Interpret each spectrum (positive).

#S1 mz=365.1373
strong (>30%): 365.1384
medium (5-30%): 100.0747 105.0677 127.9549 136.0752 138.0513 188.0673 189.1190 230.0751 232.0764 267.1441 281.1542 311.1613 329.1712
No annotation. RT = 90 s

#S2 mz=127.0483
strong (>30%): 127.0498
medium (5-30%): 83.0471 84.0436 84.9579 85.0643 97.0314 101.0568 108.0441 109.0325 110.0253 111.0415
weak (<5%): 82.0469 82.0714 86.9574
No confident match or formula. RT = 104 s

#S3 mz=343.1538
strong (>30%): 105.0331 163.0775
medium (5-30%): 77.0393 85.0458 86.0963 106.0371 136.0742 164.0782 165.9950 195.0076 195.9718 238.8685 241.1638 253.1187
Unassigned. RT = 133 s

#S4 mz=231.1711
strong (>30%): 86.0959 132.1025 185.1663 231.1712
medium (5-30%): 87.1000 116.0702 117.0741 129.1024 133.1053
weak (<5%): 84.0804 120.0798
C11H23N2O3+; most likely C11H22N2O3 as [M+H]+. No structure assigned. Class: Carboxylic acids and derivatives. RT = 151 s.
Peaks:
84.0804 C5H10N+
86.0959 C5H12N+
116.0702 C5H10NO2+
120.0798 C8H10N+
129.1024 C6H13N2O+
132.1025 C6H14NO2+ (C5H9NO lost)
231.1712 C11H23N2O3+ precursor
Ranked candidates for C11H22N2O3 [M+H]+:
Valylleucine, CC(C)CC(NC(=O)C(N)C(C)C)C(=O)O 0.07
ValylIsoleucine, CCC(C)C(NC(=O)C(N)C(C)C)C(=O)O 0.07
Leucylvaline, CC(C)CC(N)C(=O)NC(C(=O)O)C(C)C 0.05
CCCCNCC(=O)NC(C(=O)O)C(C)C 0.03
2-(5-aminopentanoylamino)-4-methylpentanoic acid, CC(C)CC(NC(=O)CCCCN)C(=O)O 0.03
not listed 0.75

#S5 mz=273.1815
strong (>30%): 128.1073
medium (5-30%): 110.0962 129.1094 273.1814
C13H25N2O4+; most likely C13H24N2O4 as [M+H]+. No structure assigned. RT = 151 s.
Peaks:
110.0962 C7H12N+
128.1073 C7H14NO+
273.1814 C13H25N2O4+ precursor
Ranked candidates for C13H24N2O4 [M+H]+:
CC1CN(CC(=O)NC(C(=O)O)C(C)C)CC(C)O1 0.15
not listed 0.85

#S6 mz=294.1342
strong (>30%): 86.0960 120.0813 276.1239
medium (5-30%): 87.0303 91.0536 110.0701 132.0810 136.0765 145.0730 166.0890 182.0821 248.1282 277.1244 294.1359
The ion is C15H20NO5+. RT = 154 s.
Peaks:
86.0960 C5H12N+
91.0536 C7H7+
120.0813 C8H10N+
132.0810 C9H10N+
136.0765 C8H10NO+
248.1282 C14H18NO3+ (CH2O2 lost)
276.1239 C15H18NO4+ (H2O lost)
294.1359 C15H20NO5+ precursor

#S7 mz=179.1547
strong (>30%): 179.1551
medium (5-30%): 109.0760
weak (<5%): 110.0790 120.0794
The ion is C11H19N2+. RT = 158 s.
Peaks:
109.0760 C6H9N2+ (C5H10 lost)
179.1551 C11H19N2+ precursor

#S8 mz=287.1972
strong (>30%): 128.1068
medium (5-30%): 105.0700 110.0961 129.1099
C14H27N2O4+; most likely C14H26N2O4 as [M+H]+. No structure assigned. RT = 162 s.
Peaks:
105.0700 C8H9+
110.0961 C7H12N+
128.1068 C7H14NO+

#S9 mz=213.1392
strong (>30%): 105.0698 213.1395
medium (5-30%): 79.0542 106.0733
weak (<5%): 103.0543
The ion is C14H17N2+. RT = 165 s.
Peaks:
79.0542 C6H7+
103.0543 C8H7+
105.0698 C8H9+
213.1395 C14H17N2+ precursor
Ranked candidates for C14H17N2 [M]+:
4-methyl-1-[(3-methylphenyl)methyl]pyridin-1-ium-2-amine, Cc1cccc(C[n+]2ccc(C)cc2N)c1 0.15
3-methyl-1-[(3-methylphenyl)methyl]pyridin-1-ium-2-amine, Cc1cccc(C[n+]2cccc(C)c2N)c1 0.13
5-methyl-1-[(3-methylphenyl)methyl]pyridin-1-ium-2-amine, Cc1cccc(C[n+]2cc(C)ccc2N)c1 0.09
not listed 0.63

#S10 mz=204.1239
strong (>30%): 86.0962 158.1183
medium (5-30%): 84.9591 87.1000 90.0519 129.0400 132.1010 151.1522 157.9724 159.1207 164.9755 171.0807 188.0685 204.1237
The ion is C9H18NO4+. RT = 171 s.
Peaks:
86.0962 C5H12N+
132.1010 C6H14NO2+ (C3H4O2 lost)
158.1183 C8H16NO2+ (CH2O2 lost)
204.1237 C9H18NO4+ precursor

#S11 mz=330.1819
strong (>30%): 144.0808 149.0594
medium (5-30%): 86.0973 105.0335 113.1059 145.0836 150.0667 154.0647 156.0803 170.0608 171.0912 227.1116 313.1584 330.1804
Ion formula probably C18H24N3O3+. Class: Indoles and derivatives. RT = 175 s.
Peaks:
86.0973 C5H12N+
105.0335 C7H5O+
144.0808 C10H10N+
149.0594 C9H9O2+
150.0667 C7H8N3O+
154.0647 C11H8N+
156.0803 C11H10N+
170.0608 C11H8NO+
171.0912 C11H11N2+
330.1804 C18H24N3O3+ precursor

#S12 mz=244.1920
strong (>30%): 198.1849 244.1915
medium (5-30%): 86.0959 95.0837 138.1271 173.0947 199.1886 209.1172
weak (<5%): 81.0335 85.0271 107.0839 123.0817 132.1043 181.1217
The ion is C13H26NO3+. Class: Carboxylic acids and derivatives. RT = 178 s.
Peaks:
81.0335 C5H5O+
86.0959 C5H12N+
138.1271 C9H16N+
181.1217 C11H17O2+ (C2H9NO lost)
198.1849 C12H24NO+ (CH2O2 lost)
244.1915 C13H26NO3+ precursor

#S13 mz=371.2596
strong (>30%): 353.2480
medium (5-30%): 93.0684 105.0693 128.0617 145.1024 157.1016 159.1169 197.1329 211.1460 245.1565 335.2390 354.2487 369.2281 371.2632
The ion is C24H35O3+. RT = 191 s.
Peaks:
105.0693 C8H9+
128.0617 C10H8+•
157.1016 C12H13+
159.1169 C12H15+
197.1329 C15H17+
353.2480 C24H33O2+ (H2O lost)

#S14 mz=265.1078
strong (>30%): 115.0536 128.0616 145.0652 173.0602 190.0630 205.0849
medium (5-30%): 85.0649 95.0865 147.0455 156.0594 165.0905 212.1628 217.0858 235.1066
The ion is C14H17O5+. RT = 192 s.
Peaks:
85.0649 C5H9O+
115.0536 C9H7+
128.0616 C10H8+•
145.0652 C10H9O+
165.0905 C10H13O2+
173.0602 C11H9O2+ (C3H8O3 lost)
190.0630 C11H10O3+•
205.0849 C12H13O3+ (C2H4O2 lost)
217.0858 C13H13O3+ (CH4O2 lost)

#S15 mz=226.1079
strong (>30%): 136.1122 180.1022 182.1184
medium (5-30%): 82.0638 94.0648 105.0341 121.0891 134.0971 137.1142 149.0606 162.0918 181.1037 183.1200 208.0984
C11H16NO4+; most likely C11H15NO4 as [M+H]+. No structure assigned. RT = 193 s.
Peaks:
94.0648 C6H8N+
105.0341 C7H5O+
121.0891 C8H11N+•
134.0971 C9H12N+ (C2H4O4 lost)
136.1122 C9H14N+ (C2H2O4 lost)
162.0918 C10H12NO+ (CH2O2 + H2O lost)
180.1022 C10H14NO2+ (CH2O2 lost)
182.1184 C10H16NO2+ (CO2 lost)

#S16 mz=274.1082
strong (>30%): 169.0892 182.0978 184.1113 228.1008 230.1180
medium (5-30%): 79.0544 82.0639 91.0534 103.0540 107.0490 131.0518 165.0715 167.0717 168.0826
C15H16NO4+; most likely C15H15NO4 as [M+H]+. No structure assigned. RT = 209 s.
Peaks:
79.0544 C6H7+
91.0534 C7H7+
103.0540 C8H7+
107.0490 C7H7O+
169.0892 C12H11N+•
184.1113 C13H14N+ (C2H2O4 lost)
228.1008 C14H14NO2+ (CH2O2 lost)
230.1180 C14H16NO2+ (CO2 lost)
Ranked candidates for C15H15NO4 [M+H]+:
Cc1ccc(C(=O)O)n1C(Cc1ccccc1)C(=O)O (in silico) 0.09
3,4-dimethyl-4-phenyl-1H-pyridine-2,6-dicarboxylic acid, CC1=C(C(=O)O)NC(C(=O)O)=CC1(C)c1ccccc1 0.03
CC1=C(C(=O)O)C(c2ccccc2)C(C)C(C(=O)O)=N1 0.03
not listed 0.85

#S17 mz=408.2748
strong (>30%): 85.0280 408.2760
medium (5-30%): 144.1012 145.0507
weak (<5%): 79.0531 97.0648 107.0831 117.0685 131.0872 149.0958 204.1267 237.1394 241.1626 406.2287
Level 3: CAR 16:4;O | C23H37NO5 | [M+H]+. The places of the oxygens and of any double bond are not determined. RT = 222 s.
Peaks:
85.0280 C4H5O2+
97.0648 C6H9O+
144.1012 C7H14NO2+
149.0958 C10H13O+
408.2760 C23H38NO5+ precursor

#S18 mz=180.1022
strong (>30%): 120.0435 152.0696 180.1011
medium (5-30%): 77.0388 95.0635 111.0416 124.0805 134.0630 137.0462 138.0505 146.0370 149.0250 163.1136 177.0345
C10H14NO2+; most likely C10H13NO2 as [M+H]+. No structure assigned. RT = 222 s.
Peaks:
77.0388 C6H5+
120.0435 C7H6NO+ (C3H8O lost)
137.0462 C7H7NO2+•
152.0696 C8H10NO2+ (C2H4 lost)
180.1011 C10H14NO2+ precursor
Ranked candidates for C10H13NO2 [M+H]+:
ethyl 4-(methylamino)benzoate, CCOC(=O)c1ccc(NC)cc1 0.11
not listed 0.89

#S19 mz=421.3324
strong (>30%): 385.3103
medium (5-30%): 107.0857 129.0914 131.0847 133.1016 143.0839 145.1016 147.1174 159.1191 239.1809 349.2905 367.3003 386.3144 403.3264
The ion is C26H45O4+. Class: Steroids and steroid derivatives. RT = 227 s.
Peaks:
107.0857 C8H11+
129.0914 C7H13O2+
131.0847 C10H11+
133.1016 C10H13+
145.1016 C11H13+
147.1174 C11H15+
367.3003 C26H39O+ (3 H2O lost)
385.3103 C26H41O2+ (2 H2O lost)

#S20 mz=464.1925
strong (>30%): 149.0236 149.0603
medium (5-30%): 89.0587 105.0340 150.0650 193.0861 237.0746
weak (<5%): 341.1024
C23H30NO9+; most likely C23H26O9 as [M+NH4]+. No structure assigned. Class: Benzene and substituted derivatives. RT = 230 s.
Peaks:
89.0587 C4H9O2+
105.0340 C7H5O+
149.0236 C8H5O3+
149.0603 C9H9O2+
193.0861 C11H13O3+
237.0746 C12H13O5+
Ranked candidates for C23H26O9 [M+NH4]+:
O=C(OCCOCCOC(=O)c1ccccc1C(=O)OCCOCCO)c1ccccc1 (in silico) 0.23
not listed 0.77

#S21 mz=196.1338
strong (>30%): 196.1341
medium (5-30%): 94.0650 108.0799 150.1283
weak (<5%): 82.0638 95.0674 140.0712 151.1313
The ion is C11H18NO2+. RT = 234 s.
Peaks:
94.0650 C6H8N+
108.0799 C7H10N+ (C4H8O2 lost)
140.0712 C7H10NO2+ (C4H8 lost)
150.1283 C10H16N+ (CH2O2 lost)
196.1341 C11H18NO2+ precursor

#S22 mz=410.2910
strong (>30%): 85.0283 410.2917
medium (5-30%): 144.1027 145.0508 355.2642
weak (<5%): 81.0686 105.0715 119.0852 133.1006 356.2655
Lipid: CAR 16:3;O (C23H39NO5, [M+H]+). Only the carbons, unsaturation and extra oxygens of the chain are known. RT = 237 s.
Peaks:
85.0283 C4H5O2+
119.0852 C9H11+
133.1006 C10H13+
144.1027 C7H14NO2+
410.2917 C23H40NO5+ precursor

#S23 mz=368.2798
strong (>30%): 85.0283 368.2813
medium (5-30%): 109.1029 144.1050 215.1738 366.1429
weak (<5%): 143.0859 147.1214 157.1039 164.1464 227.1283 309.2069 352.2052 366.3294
The ion is C21H38NO4+. Class: Fatty Acyls. RT = 246 s.
Peaks:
85.0283 C4H5O2+
143.0859 C11H11+
227.1283 C12H19O4+
309.2069 C18H29O4+ (C3H9N lost)
368.2813 C21H38NO4+ precursor

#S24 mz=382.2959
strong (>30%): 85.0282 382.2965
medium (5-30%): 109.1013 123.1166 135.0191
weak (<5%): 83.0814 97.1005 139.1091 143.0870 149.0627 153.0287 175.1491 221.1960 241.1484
The ion is C22H40NO4+. RT = 249 s.
Peaks:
85.0282 C4H5O2+
97.1005 C7H13+
109.1013 C8H13+
123.1166 C9H15+
382.2965 C22H40NO4+ precursor

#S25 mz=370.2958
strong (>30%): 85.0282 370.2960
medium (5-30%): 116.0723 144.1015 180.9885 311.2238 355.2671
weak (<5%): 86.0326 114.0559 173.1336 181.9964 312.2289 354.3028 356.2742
The ion is C21H40NO4+. RT = 263 s.
Peaks:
85.0282 C4H5O2+
114.0559 C5H8NO2+
144.1015 C7H14NO2+
370.2960 C21H40NO4+ precursor

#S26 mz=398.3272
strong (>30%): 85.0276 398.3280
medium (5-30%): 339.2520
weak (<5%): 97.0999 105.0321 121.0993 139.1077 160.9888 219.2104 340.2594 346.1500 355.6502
The ion is C23H44NO4+. RT = 296 s.
Peaks:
85.0276 C4H5O2+
219.2104 C16H27+
339.2520 C20H35O4+ (C3H9N lost)
398.3280 C23H44NO4+ precursor

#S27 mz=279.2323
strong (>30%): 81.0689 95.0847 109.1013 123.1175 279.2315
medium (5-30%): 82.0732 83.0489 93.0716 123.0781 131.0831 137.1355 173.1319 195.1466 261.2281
The ion is C18H31O2+. RT = 310 s.
Peaks:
81.0689 C6H9+
83.0489 C5H7O+
95.0847 C7H11+
109.1013 C8H13+
123.1175 C9H15+
279.2315 C18H31O2+ precursor

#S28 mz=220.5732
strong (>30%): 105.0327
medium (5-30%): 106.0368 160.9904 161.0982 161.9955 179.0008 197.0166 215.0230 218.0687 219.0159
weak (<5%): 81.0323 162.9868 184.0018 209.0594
Unknown. RT = 322 s

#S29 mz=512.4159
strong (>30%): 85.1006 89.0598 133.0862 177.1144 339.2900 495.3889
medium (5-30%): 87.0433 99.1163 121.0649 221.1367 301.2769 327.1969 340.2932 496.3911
The ion is C26H58NO8+. Class: Organooxygen compounds. RT = 342 s.
Peaks:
85.1006 C6H13+
87.0433 C4H7O2+
89.0598 C4H9O2+
99.1163 C7H15+
121.0649 C8H9O+
133.0862 C6H13O3+
177.1144 C11H15NO+•
495.3889 C26H55O8+ (NH3 lost)

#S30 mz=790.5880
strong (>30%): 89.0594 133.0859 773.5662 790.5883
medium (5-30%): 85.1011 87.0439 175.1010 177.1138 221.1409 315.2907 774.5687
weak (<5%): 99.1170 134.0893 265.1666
The ion is C39H84NO14+. RT = 349 s.
Peaks:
85.1011 C6H13+
87.0439 C4H7O2+
89.0594 C4H9O2+
99.1170 C7H15+
133.0859 C6H13O3+
177.1138 C11H15NO+•
221.1409 C13H19NO2+•
265.1666 C15H23NO3+•
315.2907 C22H37N+•
790.5883 C39H84NO14+ precursor

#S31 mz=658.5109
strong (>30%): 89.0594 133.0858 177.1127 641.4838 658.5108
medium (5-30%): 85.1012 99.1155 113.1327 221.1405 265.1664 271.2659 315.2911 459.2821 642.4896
The ion is C33H72NO11+. RT = 354 s.
Peaks:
85.1012 C6H13+
89.0594 C4H9O2+
113.1327 C8H17+
133.0858 C6H13O3+
177.1127 C8H17O4+
221.1405 C13H19NO2+•
265.1664 C15H23NO3+•
315.2911 C22H37N+•
641.4838 C33H69O11+ (NH3 lost)
658.5108 C33H72NO11+ precursor

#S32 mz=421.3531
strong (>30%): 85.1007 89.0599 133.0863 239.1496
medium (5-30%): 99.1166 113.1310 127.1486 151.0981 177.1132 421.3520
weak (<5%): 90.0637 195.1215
C23H49O6+; most likely C23H48O6 as [M+H]+. No structure assigned. Class: Organooxygen compounds. RT = 363 s.
Peaks:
85.1007 C6H13+
99.1166 C7H15+
127.1486 C9H19+
239.1496 C10H23O6+
421.3520 C23H49O6+ precursor
Ranked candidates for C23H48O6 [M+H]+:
2-[2-[2-[2-(2-tridecoxyethoxy)ethoxy]ethoxy]ethoxy]ethanol, CCCCCCCCCCCCCOCCOCCOCCOCCOCCO 0.46
CC(C)CC(C)CC(C)CC(C)COCCOCCOCCOCCOCCO 0.04
CC(C)CC(C)CCCC(C)CCOCCOCCOCCOCCOCCO 0.03
not listed 0.47

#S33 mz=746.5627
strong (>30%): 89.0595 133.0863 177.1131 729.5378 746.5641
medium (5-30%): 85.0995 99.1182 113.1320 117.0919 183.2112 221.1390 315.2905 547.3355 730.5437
C37H80NO13+; most likely C37H76O13 as [M+NH4]+. No structure assigned. Class: Organooxygen compounds. RT = 365 s.
Peaks:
89.0595 C4H9O2+
113.1320 C8H17+
133.0863 C6H13O3+
183.2112 C13H27+
221.1390 C10H21O5+
315.2905 C22H37N+•
729.5378 C37H77O13+ (NH3 lost)
Ranked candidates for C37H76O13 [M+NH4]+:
CCCCCCCCCCCCCOCCOCCOCCOCCOCCOCCOCCOCCOCCOCCOCCOCCO 0.34
CC(C)CCCCCCCCCCOCCOCCOCCOCCOCCOCCOCCOCCOCCOCCOCCOCCO 0.06
not listed 0.60

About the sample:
Organism or sample type: Homo sapiens
Mass spectrometer: maXis
Study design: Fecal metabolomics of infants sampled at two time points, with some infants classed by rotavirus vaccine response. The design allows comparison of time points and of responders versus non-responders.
Material: stool
Clinical group: rotavirus vaccine non-responder
Recent antibiotic use: <1 month
Extract: ethanol extraction
Study: CMI - UVA Fecal Metabolomics 10.11.2018
